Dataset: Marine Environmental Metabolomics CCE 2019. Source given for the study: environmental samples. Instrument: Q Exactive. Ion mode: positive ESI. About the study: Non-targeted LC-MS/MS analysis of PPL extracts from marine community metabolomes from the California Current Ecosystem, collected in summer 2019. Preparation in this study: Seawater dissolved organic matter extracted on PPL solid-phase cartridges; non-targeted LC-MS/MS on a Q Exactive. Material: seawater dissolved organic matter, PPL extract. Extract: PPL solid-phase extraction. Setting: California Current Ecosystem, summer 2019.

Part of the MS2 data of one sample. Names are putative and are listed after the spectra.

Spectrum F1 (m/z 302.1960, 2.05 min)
{81.071, 8} (C6H9+),
{84.081, 5} (C5H10N+),
{102.092, 100} (C5H12NO+),
{123.117, 27} (C9H15+),
{128.107, 3},
{302.197, 58} (C15H28NO5+ (precursor))
Spectrum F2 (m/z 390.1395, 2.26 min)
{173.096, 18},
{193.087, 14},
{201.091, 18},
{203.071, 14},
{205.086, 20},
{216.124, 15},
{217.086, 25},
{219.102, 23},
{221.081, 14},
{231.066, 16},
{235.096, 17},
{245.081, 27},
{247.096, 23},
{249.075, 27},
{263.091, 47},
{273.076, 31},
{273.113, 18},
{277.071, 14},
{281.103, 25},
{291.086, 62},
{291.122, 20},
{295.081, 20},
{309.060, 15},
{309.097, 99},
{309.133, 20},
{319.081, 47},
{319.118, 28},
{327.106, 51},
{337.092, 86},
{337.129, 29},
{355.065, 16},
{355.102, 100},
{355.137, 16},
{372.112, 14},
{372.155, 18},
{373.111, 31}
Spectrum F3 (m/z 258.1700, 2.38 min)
{79.055, 1},
{81.071, 8} (C6H9+),
{84.081, 5} (C5H10N+),
{89.060, 1} (C4H9O2+),
{95.086, 2} (C7H11+),
{98.060, 1},
{101.024, 1} (C4H5O3+),
{123.117, 27} (C9H15+),
{124.076, 1},
{139.076, 1},
{140.144, 4} (C9H18N+),
{152.071, 1},
{162.092, 1},
{166.086, 1},
{194.082, 1},
{194.118, 1},
{196.097, 1},
{198.076, 1},
{198.113, 1},
{212.092, 2},
{222.076, 1},
{222.111, 2},
{223.097, 1},
{226.107, 1},
{240.087, 4},
{240.122, 4},
{240.160, 1},
{241.107, 1},
{241.154, 1},
{258.171, 100} (C13H24NO4+ (precursor))
Spectrum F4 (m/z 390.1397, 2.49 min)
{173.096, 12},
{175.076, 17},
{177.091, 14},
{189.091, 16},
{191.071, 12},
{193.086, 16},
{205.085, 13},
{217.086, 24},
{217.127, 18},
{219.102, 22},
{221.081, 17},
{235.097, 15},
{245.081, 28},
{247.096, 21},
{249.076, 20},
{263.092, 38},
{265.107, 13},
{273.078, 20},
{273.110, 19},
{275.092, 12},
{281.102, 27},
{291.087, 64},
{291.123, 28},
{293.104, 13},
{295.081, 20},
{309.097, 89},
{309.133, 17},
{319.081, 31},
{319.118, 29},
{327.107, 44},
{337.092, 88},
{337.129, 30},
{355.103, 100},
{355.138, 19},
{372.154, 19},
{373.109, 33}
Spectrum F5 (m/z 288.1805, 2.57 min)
{83.050, 8} (C5H7O+),
{88.077, 7} (C4H10NO+),
{95.050, 8} (C6H7O+),
{102.056, 8} (C4H8NO2+),
{107.086, 7} (C8H11+),
{109.065, 9} (C7H9O+),
{109.102, 90} (C8H13+),
{116.071, 17} (C5H10NO2+),
{119.086, 7} (C9H11+),
{127.112, 97} (C8H15O+),
{135.081, 10} (C9H11O+),
{138.055, 8} (C7H8NO2+),
{151.076, 7} (C9H11O2+),
{161.096, 8} (C11H13O+),
{162.076, 12} (C6H12NO4+),
{179.070, 9},
{179.107, 8} (C11H15O2+),
{189.092, 8} (C12H13O2+ (loss of C2H13NO3)),
{193.086, 7} (C11H13O3+ (loss of C3H13NO2)),
{200.092, 9} (C9H14NO4+ (loss of C5H12O)),
{207.066, 13},
{207.102, 16} (C12H15O3+ (loss of C2H11NO2)),
{224.092, 11},
{225.076, 17},
{225.112, 9} (C12H17O4+ (loss of C2H9NO)),
{228.160, 100} (C12H22NO3+ (loss of C2H4O2)),
{235.060, 7},
{235.097, 17},
{242.103, 9},
{252.088, 8},
{253.071, 20},
{253.108, 25},
{270.096, 10},
{271.083, 15},
{271.116, 14},
{288.183, 56} (C14H26NO5+ (precursor))

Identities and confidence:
F1 (302.1960): Likely formula C15H27NO5 ([M+H]+, ion C15H28NO5+).
Possible structures for C15H27NO5 [M+H]+ (probability): CC1(C)CC(OC(=O)CCC(=O)O)CC(C)(C)N1CCO (56%); CC1(C)CC(O)CC(C)(C)N1CCOC(=O)CCC(=O)O (5%); CCON1C(C)(C)CC(OC(=O)CCC(=O)O)CC1(C)C (4%); CC(O)N1C(C)(C)CC(OC(=O)CCC(=O)O)CC1(C)C (3%); not listed (32%)
F2 (390.1395): Not annotated.
F3 (258.1700): Likely formula C13H23NO4 ([M+H]+, ion C13H24NO4+).
Possible structures for C13H23NO4 [M+H]+ (probability): 4-oxo-4-(2,2,6,6-tetramethylpiperidin-4-yl)oxybutanoic acid, CC1(C)CC(OC(=O)CCC(=O)O)CC(C)(C)N1 (27%); not listed (73%)
F4 (390.1397): Unknown.
F5 (288.1805): Ion formula C14H26NO5+; adduct and structure open. Class: Carboxylic acids and derivatives.
